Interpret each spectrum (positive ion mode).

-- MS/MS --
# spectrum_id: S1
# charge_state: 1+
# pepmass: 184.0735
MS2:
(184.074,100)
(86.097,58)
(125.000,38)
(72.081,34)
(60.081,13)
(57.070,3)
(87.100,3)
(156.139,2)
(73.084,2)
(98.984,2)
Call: Losses: C3H9N (trimethylamine) to 125.000, H3O4P (phosphoric acid) to 86.097. Characteristic ions: 60.081 protonated trimethylamine. Putatively Phosphocholine (C5H14NO4P, [M+H]+): O=P([O-])(O)OCC[N+](C)(C)C. (Organic nitrogen compounds / Organonitrogen compounds). Eluted at 0.3 min.

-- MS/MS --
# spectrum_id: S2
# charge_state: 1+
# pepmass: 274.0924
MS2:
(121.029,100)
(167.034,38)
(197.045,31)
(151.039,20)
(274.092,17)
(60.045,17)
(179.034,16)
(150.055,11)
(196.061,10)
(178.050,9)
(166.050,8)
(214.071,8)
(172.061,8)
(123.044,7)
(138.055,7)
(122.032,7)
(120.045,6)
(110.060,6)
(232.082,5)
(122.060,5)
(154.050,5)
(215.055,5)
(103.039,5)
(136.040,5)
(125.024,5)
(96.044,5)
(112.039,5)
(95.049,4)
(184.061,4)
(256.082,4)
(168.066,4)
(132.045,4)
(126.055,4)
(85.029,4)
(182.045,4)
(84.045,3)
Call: Ion formula C11H16NO7+; adduct and structure open. Class: Organooxygen compounds. Eluted at 0.3 min.

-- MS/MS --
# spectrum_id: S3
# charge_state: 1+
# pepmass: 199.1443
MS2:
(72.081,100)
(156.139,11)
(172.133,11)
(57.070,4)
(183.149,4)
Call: Ion formula C10H19N2O2+; adduct and structure open. Eluted at 0.8 min.

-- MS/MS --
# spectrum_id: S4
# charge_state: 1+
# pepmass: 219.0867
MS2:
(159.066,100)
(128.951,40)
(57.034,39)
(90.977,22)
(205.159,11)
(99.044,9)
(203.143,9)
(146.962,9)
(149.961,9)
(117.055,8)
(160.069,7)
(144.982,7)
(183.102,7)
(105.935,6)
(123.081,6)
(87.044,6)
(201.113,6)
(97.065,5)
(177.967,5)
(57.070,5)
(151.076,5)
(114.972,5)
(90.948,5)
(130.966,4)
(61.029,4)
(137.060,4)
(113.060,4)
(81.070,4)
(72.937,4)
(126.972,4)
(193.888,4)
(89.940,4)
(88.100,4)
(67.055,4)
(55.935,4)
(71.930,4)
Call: Main product ions: 159.066 C7H11O4+, 57.034 C3H5O+. Ion C9H15O6+, likely [M+H]+ of C9H14O6; structure open. Eluted at 0.8 min.
Ranked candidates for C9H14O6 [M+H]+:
  triacetin, CC(=O)OCC(COC(C)=O)OC(C)=O (43%)
  1,1-diacetyloxypropan-2-yl acetate, CC(=O)OC(C)C(OC(C)=O)OC(C)=O (6%)
  [1-acetyloxy-3-(2-oxoethoxy)propyl] acetate, CC(=O)OC(CCOCC=O)OC(C)=O (5%)
  none of these (46%)

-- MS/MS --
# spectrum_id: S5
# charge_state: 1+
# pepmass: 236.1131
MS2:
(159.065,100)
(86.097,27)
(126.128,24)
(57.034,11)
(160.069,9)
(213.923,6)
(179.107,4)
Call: Assigned ions: 159.065 C7H11O4+, 57.034 C3H5O+. Ion formula C9H18NO6+; adduct and structure open. Eluted at 2.7 min.

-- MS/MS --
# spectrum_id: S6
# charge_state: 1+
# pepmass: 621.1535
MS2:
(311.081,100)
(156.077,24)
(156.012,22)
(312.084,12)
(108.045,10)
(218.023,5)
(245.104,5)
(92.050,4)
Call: Peaks explained: 156.077 C6H10N3O2+, 156.012 C6H6NO2S+, 108.045 C6H6NO+, 92.050 C6H6N+. Ion formula C24H29N8O8S2+; adduct and structure open. Class: Benzene and substituted derivatives. Eluted at 3.2 min.

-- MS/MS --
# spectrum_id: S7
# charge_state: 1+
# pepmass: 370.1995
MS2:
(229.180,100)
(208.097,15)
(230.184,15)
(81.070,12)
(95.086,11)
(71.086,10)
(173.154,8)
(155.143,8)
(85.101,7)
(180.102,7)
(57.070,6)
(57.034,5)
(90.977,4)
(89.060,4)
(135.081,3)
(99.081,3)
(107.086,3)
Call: [M+H]+ of LPE 10:0, C15H32NO7P (rule-based lipid annotation). Eluted at 3.6 min.

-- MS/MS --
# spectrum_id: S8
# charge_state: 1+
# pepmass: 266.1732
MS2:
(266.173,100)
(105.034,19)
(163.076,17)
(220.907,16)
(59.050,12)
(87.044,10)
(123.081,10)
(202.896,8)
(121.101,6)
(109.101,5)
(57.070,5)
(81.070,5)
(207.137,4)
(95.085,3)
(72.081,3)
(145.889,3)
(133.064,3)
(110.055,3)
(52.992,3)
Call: Ion formula C13H25NNaO3+; adduct and structure open. This ion alone may not settle the call. Eluted at 3.6 min.

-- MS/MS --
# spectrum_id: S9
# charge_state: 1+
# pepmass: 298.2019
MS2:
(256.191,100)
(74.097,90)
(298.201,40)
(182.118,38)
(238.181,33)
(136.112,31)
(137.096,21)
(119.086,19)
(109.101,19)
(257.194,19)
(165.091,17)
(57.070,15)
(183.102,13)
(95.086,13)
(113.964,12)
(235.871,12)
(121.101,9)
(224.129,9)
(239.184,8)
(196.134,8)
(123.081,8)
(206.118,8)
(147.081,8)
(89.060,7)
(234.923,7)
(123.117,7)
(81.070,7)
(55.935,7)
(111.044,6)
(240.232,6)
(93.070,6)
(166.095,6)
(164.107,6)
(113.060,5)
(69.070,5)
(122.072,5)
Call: Peaks explained: 256.191 C14H26NO3+, 74.097 C4H12N+. Ion formula C16H28NO4+; adduct and structure open. Eluted at 4.0 min.

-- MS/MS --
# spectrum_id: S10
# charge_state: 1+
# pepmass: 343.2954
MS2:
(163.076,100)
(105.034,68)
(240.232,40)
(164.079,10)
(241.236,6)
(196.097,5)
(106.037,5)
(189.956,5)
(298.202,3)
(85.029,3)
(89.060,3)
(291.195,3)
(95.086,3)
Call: Ion formula C19H39N2O3+; adduct and structure open. Eluted at 4.1 min.

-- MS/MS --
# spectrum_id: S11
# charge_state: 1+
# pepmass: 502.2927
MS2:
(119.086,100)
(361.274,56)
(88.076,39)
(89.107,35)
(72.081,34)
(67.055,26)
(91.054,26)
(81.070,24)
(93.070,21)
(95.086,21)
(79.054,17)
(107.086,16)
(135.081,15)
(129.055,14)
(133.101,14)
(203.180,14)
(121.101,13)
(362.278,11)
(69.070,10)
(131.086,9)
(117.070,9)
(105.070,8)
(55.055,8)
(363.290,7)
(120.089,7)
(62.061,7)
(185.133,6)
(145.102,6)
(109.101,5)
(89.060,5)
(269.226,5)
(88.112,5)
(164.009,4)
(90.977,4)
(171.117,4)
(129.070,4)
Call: Main product ions: 361.274 C23H37O3+, 119.086 C9H11+. Fragments are those of a lysophosphatidylethanolamine. Mass fits LPE 20:4, C25H44NO7P, as [M+H]+. Eluted at 4.6 min.

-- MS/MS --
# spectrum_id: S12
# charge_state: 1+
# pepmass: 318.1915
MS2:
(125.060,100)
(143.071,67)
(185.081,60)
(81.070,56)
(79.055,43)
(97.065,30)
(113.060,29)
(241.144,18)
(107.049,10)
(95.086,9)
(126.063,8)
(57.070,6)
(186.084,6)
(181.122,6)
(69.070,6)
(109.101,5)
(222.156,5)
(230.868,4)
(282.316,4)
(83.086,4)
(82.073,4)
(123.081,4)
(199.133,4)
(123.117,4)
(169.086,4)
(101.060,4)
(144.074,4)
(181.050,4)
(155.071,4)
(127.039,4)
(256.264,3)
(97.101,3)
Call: Peaks explained: 185.081 C9H13O4+, 143.071 C7H11O3+, 125.060 C7H9O2+. Ion C15H28NO6+, likely [M+NH4]+ of C15H24O6; structure open. Eluted at 4.6 min.

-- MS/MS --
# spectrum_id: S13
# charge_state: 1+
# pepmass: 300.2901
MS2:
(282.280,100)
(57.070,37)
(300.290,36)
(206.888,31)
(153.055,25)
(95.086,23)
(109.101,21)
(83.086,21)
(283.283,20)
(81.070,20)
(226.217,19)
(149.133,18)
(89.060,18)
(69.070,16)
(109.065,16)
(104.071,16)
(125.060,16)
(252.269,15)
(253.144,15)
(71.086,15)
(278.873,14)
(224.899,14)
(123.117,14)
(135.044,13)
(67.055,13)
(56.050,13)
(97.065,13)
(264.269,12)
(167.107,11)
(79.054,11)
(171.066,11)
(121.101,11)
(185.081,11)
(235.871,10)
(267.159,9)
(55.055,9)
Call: Fragment formulas: 282.280 C18H36NO+, 57.070 C4H9+. Ion formula C18H38NO2+; adduct and structure open. Eluted at 4.7 min.

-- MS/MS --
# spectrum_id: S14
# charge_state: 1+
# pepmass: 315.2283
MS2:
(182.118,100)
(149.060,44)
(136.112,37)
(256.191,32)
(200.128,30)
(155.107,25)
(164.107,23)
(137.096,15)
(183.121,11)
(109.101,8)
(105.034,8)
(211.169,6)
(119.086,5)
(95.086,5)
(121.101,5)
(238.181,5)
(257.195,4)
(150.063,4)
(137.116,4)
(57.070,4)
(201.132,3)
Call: Main product ions: 256.191 C14H26NO3+, 200.128 C10H18NO3+, 182.118 C10H16NO2+, 155.107 C9H15O2+, 149.060 C9H9O2+, 136.112 C9H14N+. Ion formula C16H31N2O4+; adduct and structure open. Eluted at 4.9 min.

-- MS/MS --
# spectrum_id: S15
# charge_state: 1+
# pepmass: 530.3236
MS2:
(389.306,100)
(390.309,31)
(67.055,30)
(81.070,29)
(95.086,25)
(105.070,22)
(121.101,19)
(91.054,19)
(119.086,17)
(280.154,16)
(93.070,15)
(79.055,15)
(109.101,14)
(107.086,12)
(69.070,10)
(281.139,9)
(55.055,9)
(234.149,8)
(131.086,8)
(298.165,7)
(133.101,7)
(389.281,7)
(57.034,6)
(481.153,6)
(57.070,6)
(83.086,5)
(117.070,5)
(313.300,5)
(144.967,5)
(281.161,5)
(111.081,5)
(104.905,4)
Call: Fragment formulas: 389.306 C25H41O3+, 95.086 C7H11+, 81.070 C6H9+, 67.055 C5H7+. LPE 22:4, C27H48NO7P, [M+H]+; lysophosphatidylethanolamine by its class-specific fragments. Eluted at 5.2 min.

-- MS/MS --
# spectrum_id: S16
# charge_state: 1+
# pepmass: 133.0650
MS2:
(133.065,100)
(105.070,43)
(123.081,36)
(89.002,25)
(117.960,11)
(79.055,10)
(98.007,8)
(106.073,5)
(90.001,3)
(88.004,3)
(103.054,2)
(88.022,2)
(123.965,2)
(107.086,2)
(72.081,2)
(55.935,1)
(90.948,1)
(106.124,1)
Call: Main product ions: 105.070 C8H9+, 79.055 C6H7+. Ion formula C9H9O+; adduct and structure open. Class: Benzene and substituted derivatives. Eluted at 5.2 min.

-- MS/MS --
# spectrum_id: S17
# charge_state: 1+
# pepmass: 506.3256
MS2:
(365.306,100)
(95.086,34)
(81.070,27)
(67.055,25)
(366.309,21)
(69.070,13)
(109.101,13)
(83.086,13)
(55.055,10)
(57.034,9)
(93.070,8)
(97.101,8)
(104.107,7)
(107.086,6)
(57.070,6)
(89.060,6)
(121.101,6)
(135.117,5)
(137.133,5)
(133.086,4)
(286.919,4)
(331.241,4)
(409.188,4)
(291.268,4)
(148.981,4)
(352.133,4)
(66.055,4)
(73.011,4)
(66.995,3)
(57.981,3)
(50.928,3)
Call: Fragments: 365.306 C23H41O3+, 109.101 C8H13+, 95.086 C7H11+, 81.070 C6H9+, 69.070 C5H9+, 67.055 C5H7+. Fragments are those of a lysophosphatidylethanolamine. Mass fits LPE 20:2, C25H48NO7P, as [M+H]+. Double-bond position and branching are not determined. Eluted at 5.2 min.

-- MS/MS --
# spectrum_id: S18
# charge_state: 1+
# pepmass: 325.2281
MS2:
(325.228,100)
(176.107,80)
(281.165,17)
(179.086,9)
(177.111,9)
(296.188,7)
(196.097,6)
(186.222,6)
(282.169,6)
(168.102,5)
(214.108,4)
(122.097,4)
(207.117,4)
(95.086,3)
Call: Fragments: 281.165 C18H21N2O+, 207.117 C16H15+, 179.086 C14H11+, 176.107 C11H14NO+, 122.097 C8H12N+. Ion formula C21H29N2O+; adduct and structure open. Class: Benzene and substituted derivatives. Eluted at 5.3 min.

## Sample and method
Organism or sample type: Mus musculus
Mass spectrometer: Q Exactive
Study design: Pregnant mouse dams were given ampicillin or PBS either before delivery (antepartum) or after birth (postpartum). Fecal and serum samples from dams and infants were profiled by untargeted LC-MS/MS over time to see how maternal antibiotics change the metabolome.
Method: C18 positive mode DDA Q Exactive
Study: Maternal Infant Mouse Antibiotics
MassIVE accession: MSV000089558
